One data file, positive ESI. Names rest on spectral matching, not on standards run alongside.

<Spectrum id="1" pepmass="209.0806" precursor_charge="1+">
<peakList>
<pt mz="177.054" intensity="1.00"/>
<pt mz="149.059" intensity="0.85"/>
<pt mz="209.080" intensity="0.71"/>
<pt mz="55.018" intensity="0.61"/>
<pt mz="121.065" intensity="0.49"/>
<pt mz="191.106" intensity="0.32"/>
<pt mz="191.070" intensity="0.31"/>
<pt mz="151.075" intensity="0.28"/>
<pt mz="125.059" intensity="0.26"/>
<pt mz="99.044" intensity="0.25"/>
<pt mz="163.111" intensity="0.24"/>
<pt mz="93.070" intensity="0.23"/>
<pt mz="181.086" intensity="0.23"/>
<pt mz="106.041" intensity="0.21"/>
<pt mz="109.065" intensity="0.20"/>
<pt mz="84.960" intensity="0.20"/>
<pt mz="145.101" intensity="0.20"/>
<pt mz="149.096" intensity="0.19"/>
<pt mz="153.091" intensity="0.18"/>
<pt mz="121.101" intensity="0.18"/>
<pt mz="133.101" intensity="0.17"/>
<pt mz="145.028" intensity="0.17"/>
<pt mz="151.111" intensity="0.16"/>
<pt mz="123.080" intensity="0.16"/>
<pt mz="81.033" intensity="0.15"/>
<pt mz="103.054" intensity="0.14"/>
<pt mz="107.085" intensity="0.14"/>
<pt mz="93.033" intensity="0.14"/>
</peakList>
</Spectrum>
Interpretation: Composition C11H13O4+; not identified further. RT 3.6 min.
Fragment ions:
- m/z 209.080 C11H13O4+ precursor
- m/z 191.070 C11H11O3+ loss of H2O
- m/z 181.086 C10H13O3+ loss of CO
- m/z 177.054 C10H9O3+ loss of CH4O
- m/z 153.091 C9H13O2+ loss of C2O2
- m/z 151.075 C9H11O2+ loss of C2H2O2
- m/z 149.059 C9H9O2+ loss of C2H4O2
- m/z 145.028 C9H5O2+ loss of C2H8O2
- m/z 125.059 C7H9O2+ loss of C4H4O2
- m/z 123.080 C8H11O+ loss of C3H2O3
- m/z 121.101 C9H13+ loss of C2O4
- m/z 121.065 C8H9O+ loss of C3H4O3
- m/z 109.065 C7H9O+ loss of C4H4O3
- m/z 107.085 C8H11+ loss of C3H2O4
- m/z 106.041 C7H6O+•
- m/z 103.054 C8H7+ loss of C3H6O4
- m/z 99.044 C5H7O2+ loss of C6H6O2
- m/z 93.070 C7H9+ loss of C4H4O4
- m/z 93.033 C6H5O+ loss of C5H8O3
- m/z 81.033 C5H5O+ loss of C6H8O3
- m/z 55.018 C3H3O+ loss of C8H10O3

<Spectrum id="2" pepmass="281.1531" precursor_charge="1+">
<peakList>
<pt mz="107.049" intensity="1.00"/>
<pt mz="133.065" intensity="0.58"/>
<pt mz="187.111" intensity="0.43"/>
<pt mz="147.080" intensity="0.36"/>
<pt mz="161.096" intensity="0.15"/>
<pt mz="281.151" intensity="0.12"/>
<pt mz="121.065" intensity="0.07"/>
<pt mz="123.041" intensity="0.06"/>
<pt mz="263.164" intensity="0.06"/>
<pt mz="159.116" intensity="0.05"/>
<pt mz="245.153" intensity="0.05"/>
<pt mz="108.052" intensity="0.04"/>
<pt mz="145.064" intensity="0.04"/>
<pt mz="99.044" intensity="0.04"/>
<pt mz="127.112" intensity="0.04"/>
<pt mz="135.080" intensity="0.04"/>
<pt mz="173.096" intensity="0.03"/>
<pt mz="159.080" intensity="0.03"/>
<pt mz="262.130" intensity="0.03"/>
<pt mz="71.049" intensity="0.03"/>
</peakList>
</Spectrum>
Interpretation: Composition C19H21O2+; not identified further. RT 3.6 min.
Fragment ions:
- m/z 281.151 C19H21O2+ precursor
- m/z 187.111 C13H15O+ loss of C6H6O
- m/z 161.096 C11H13O+ loss of C8H8O
- m/z 159.116 C12H15+ loss of C7H6O2
- m/z 147.080 C10H11O+ loss of C9H10O
- m/z 133.065 C9H9O+ loss of C10H12O
- m/z 121.065 C8H9O+ loss of C11H12O
- m/z 107.049 C7H7O+ loss of C12H14O

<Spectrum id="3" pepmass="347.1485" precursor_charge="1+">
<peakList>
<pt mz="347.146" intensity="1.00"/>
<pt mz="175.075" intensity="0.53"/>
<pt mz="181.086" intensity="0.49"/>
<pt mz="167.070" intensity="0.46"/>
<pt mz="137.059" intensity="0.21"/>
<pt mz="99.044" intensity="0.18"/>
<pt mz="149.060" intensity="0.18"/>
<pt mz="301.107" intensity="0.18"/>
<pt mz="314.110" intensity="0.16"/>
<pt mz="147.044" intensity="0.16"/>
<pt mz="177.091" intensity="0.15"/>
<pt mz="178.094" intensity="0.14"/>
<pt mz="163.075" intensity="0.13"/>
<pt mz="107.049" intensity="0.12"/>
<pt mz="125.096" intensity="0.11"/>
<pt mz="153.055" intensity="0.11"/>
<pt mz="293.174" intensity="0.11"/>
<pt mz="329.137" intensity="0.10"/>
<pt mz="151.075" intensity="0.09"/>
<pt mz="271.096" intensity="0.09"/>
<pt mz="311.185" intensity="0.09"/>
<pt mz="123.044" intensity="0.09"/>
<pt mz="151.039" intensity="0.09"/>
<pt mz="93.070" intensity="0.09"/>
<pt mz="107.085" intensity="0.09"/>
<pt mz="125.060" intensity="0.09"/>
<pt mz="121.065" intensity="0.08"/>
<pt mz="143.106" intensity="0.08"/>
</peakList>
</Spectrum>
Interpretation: Not annotated. RT 3.6 min.

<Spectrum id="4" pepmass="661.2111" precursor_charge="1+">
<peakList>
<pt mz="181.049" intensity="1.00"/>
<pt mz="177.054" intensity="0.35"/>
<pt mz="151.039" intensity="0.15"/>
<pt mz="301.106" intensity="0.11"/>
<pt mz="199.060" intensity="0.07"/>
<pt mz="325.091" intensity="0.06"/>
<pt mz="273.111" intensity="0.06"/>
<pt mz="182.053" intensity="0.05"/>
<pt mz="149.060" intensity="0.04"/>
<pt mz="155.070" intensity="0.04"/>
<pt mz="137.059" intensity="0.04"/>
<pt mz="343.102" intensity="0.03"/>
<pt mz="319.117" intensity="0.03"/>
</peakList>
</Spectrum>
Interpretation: Composition C32H37O15+; not identified further. RT 3.6 min.
Fragment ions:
- m/z 325.091 C15H17O8+
- m/z 301.106 C17H17O5+
- m/z 273.111 C16H17O4+
- m/z 199.060 C9H11O5+
- m/z 181.049 C9H9O4+
- m/z 177.054 C10H9O3+
- m/z 155.070 C8H11O3+
- m/z 151.039 C8H7O3+
- m/z 149.060 C9H9O2+

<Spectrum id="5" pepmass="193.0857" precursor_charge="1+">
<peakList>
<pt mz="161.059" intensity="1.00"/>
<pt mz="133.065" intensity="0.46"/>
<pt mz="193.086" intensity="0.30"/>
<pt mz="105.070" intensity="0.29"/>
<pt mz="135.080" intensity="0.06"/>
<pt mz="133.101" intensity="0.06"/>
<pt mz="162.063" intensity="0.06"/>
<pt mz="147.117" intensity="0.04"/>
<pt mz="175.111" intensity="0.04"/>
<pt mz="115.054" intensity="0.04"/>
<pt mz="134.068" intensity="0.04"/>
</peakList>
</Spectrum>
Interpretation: Composition C11H13O3+; not identified further. RT 3.6 min.
Fragment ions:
- m/z 193.086 C11H13O3+ precursor
- m/z 161.059 C10H9O2+ loss of CH4O
- m/z 135.080 C9H11O+ loss of C2H2O2
- m/z 133.065 C9H9O+ loss of C2H4O2
- m/z 105.070 C8H9+ loss of C3H4O3

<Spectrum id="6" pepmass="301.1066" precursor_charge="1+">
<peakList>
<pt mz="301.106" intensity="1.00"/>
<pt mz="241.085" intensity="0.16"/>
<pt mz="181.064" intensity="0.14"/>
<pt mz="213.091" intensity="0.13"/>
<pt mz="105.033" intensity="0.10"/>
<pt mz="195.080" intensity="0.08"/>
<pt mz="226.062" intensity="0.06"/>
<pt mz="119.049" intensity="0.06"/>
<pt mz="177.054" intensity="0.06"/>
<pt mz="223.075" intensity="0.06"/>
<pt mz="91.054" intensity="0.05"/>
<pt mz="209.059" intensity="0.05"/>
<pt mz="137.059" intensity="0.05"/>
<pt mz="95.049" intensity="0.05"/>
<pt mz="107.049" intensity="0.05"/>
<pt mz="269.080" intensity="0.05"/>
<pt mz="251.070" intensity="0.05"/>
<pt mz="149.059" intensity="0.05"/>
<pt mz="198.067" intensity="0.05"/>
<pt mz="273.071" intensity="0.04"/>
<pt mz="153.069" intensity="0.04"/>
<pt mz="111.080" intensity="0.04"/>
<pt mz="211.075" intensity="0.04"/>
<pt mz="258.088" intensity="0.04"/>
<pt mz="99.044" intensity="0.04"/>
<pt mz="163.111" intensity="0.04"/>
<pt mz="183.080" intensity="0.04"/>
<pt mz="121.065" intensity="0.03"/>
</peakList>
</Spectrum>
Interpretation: Composition C17H17O5+; not identified further. RT 3.6 min.
Fragment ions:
- m/z 301.106 C17H17O5+ precursor
- m/z 269.080 C16H13O4+ loss of CH4O
- m/z 258.088 C15H14O4+•
- m/z 251.070 C16H11O3+ loss of CH6O2
- m/z 241.085 C15H13O3+ loss of C2H4O2
- m/z 226.062 C14H10O3+•
- m/z 223.075 C15H11O2+ loss of C2H6O3
- m/z 213.091 C14H13O2+ loss of C3H4O3
- m/z 211.075 C14H11O2+ loss of C3H6O3
- m/z 209.059 C14H9O2+ loss of C3H8O3
- m/z 198.067 C13H10O2+•
- m/z 195.080 C14H11O+ loss of C3H6O4
- m/z 183.080 C13H11O+ loss of C4H6O4
- m/z 181.064 C13H9O+ loss of C4H8O4
- m/z 177.054 C10H9O3+ loss of C7H8O2
- m/z 153.069 C12H9+ loss of C5H8O5
- m/z 149.059 C9H9O2+ loss of C8H8O3
- m/z 137.059 C8H9O2+ loss of C9H8O3
- m/z 121.065 C8H9O+ loss of C9H8O4
- m/z 119.049 C8H7O+ loss of C9H10O4
- m/z 111.080 C7H11O+ loss of C10H6O4
- m/z 107.049 C7H7O+ loss of C10H10O4
- m/z 105.033 C7H5O+ loss of C10H12O4
- m/z 99.044 C5H7O2+
- m/z 95.049 C6H7O+
- m/z 91.054 C7H7+

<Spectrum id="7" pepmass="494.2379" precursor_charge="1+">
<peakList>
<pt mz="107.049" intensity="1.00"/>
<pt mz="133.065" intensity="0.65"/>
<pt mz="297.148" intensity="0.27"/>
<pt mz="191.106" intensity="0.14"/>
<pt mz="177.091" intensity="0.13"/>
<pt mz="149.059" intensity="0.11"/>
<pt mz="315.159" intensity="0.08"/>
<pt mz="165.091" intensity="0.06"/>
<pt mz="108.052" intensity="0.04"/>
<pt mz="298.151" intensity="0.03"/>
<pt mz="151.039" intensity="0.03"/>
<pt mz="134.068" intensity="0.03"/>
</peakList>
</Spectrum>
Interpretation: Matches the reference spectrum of 1,7-bis(4-hydroxyphenyl)-5-[(2R,3R,4S,5S,6R)-3,4,5-trihydroxy-6-(hydroxymethyl)oxan-2-yl]oxyheptan-3-one. Formula C25H32O9, ion [M+NH4]+, structure O=C(CCc1ccc(O)cc1)CC(CCc1ccc(O)cc1)OC1OC(CO)C(O)C(O)C1O. Isomers are not excluded. Compound class: Phenylpropanoids and polyketides > Diarylheptanoids. RT 3.6 min.
Fragment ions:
- m/z 315.159 C19H23O4+ loss of C6H13NO5
- m/z 297.148 C19H21O3+ loss of C6H15NO6
- m/z 191.106 C12H15O2+
- m/z 177.091 C11H13O2+
- m/z 165.091 C10H13O2+
- m/z 149.059 C9H9O2+
- m/z 133.065 C9H9O+
- m/z 107.049 C7H7O+

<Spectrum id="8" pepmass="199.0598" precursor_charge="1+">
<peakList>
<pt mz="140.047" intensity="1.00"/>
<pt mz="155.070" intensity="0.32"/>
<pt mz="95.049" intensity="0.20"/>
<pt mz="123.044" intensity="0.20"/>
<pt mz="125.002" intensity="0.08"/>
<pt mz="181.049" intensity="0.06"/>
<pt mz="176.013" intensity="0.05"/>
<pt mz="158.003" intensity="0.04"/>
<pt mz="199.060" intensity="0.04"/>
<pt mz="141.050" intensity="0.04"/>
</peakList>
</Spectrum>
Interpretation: Level 2: Syringic acid | C9H10O5 | [M+H]+ | COc1cc(C(=O)O)cc(OC)c1O. RT 3.7 min.
Fragment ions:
- m/z 199.060 C9H11O5+ precursor
- m/z 181.049 C9H9O4+ loss of H2O
- m/z 155.070 C8H11O3+ loss of CO2
- m/z 140.047 C7H8O3+•
- m/z 123.044 C7H7O2+ loss of C2H4O3
- m/z 95.049 C6H7O+ loss of C3H4O4

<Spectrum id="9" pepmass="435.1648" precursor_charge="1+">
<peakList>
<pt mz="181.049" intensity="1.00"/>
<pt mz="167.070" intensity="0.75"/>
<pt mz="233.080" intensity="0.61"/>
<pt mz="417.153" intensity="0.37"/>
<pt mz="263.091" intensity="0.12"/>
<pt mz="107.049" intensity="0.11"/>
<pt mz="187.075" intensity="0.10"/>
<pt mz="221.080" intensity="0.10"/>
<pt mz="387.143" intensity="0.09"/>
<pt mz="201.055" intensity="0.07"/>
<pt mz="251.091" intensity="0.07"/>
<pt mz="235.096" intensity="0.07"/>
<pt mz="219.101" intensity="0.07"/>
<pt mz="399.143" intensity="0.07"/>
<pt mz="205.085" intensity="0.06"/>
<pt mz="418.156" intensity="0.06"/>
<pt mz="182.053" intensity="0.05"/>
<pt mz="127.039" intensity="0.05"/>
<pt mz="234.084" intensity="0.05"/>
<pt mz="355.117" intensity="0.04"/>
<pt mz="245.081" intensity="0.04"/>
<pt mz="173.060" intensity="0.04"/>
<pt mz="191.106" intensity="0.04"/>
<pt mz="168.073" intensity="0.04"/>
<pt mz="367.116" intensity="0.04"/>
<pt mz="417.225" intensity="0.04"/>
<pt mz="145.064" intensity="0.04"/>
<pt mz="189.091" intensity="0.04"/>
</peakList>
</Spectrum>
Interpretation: Ion C22H27O9+, likely [M+H]+ of C22H26O9; structure open. Likely class: Furanoid lignans. RT 3.7 min.
Ranked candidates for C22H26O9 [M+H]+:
- Ciwujiatone, COc1cc(C(=O)C2COC(c3cc(OC)c(O)c(OC)c3)C2CO)cc(OC)c1O: 0.45
- COc1cc(C2OCC3C2COC3(O)c2cc(OC)c(O)c(OC)c2)cc(OC)c1O (in silico): 0.03
- other: 0.52
Fragment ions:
- m/z 417.153 C22H25O8+ loss of H2O
- m/z 399.143 C22H23O7+ loss of 2 H2O
- m/z 387.143 C21H23O7+ loss of CH4O2
- m/z 355.117 C20H19O6+ loss of C2H8O3
- m/z 263.091 C14H15O5+ loss of C8H12O4
- m/z 251.091 C13H15O5+ loss of C9H12O4
- m/z 245.081 C14H13O4+ loss of C8H14O5
- m/z 235.096 C13H15O4+
- m/z 233.080 C13H13O4+
- m/z 221.080 C12H13O4+
- m/z 219.101 C13H15O3+
- m/z 205.085 C12H13O3+
- m/z 201.055 C12H9O3+
- m/z 187.075 C12H11O2+
- m/z 181.049 C9H9O4+
- m/z 173.060 C11H9O2+
- m/z 167.070 C9H11O3+
- m/z 127.039 C6H7O3+
- m/z 107.049 C7H7O+

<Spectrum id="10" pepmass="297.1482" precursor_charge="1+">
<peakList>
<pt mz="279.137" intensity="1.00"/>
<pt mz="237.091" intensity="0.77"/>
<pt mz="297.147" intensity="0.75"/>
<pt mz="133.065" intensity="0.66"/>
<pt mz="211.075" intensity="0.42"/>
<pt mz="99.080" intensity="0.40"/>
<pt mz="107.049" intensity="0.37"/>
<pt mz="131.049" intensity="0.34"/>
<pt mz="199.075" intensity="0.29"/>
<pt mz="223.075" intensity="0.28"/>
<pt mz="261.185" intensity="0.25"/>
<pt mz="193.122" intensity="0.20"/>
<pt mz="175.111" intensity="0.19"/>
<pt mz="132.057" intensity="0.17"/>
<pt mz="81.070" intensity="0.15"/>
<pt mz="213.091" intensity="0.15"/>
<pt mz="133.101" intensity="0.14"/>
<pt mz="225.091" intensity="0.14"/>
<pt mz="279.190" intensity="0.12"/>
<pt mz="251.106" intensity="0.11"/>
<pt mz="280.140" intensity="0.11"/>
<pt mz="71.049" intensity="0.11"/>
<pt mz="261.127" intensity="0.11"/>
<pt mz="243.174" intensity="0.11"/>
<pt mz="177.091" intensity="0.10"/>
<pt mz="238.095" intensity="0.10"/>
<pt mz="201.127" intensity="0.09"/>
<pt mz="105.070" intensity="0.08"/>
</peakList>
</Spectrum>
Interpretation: Composition C19H21O3+; not identified further. RT 3.7 min.
Fragment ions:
- m/z 297.147 C19H21O3+ precursor
- m/z 279.137 C19H19O2+ loss of H2O
- m/z 261.127 C19H17O+ loss of 2 H2O
- m/z 251.106 C17H15O2+ loss of C2H6O
- m/z 237.091 C16H13O2+ loss of C3H8O
- m/z 225.091 C15H13O2+ loss of C4H8O
- m/z 223.075 C15H11O2+ loss of C4H10O
- m/z 213.091 C14H13O2+ loss of C5H8O
- m/z 211.075 C14H11O2+ loss of C5H10O
- m/z 201.127 C14H17O+ loss of C5H4O2
- m/z 199.075 C13H11O2+ loss of C6H10O
- m/z 193.122 C12H17O2+ loss of C7H4O
- m/z 177.091 C11H13O2+ loss of C8H8O
- m/z 175.111 C12H15O+ loss of C7H6O2
- m/z 133.101 C10H13+ loss of C9H8O3
- m/z 133.065 C9H9O+ loss of C10H12O2
- m/z 132.057 C9H8O+•
- m/z 131.049 C9H7O+ loss of C10H14O2
- m/z 107.049 C7H7O+ loss of C12H14O2
- m/z 105.070 C8H9+ loss of C11H12O3
- m/z 99.080 C6H11O+ loss of C13H10O2
- m/z 81.070 C6H9+
- m/z 71.049 C4H7O+

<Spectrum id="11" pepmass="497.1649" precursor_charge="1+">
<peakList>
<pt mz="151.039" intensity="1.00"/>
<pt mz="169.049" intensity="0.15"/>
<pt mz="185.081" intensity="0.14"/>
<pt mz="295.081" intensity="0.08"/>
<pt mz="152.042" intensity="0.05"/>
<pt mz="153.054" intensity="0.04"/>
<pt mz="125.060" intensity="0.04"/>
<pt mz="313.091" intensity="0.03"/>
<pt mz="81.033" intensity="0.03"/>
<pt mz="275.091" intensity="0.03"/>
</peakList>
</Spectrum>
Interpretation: Composition C23H29O12+; not identified further. Likely class: Tannins. RT 3.7 min.
Fragment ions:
- m/z 295.081 C14H15O7+
- m/z 185.081 C9H13O4+
- m/z 169.049 C8H9O4+
- m/z 151.039 C8H7O3+

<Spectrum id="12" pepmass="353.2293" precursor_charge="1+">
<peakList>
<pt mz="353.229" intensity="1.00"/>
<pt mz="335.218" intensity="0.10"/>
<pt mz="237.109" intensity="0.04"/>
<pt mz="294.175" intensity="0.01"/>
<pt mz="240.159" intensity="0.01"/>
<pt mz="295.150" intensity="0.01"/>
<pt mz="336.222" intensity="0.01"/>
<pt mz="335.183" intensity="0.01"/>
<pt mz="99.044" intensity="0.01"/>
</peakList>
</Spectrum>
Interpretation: Ion C18H34NaO5+, likely [M+Na]+ of C18H34O5; structure open. RT 3.7 min.
Fragment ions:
- m/z 353.229 C18H34NaO5+ precursor
- m/z 335.218 C18H32NaO4+ loss of H2O
- m/z 295.150 C14H24NaO5+ loss of C4H10
- m/z 237.109 C11H18NaO4+ loss of C7H16O
- m/z 99.044 C5H7O2+

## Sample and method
Source given for the study: built environment
Mass spectrometer: Q Exactive
This injection: extract: 50% ethanol; setting: office building; material: metal surface swab; method: C18 positive ESI Q Exactive Plus; surface location: garbage_can
Title: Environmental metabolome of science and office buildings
Keywords: built environment
MassIVE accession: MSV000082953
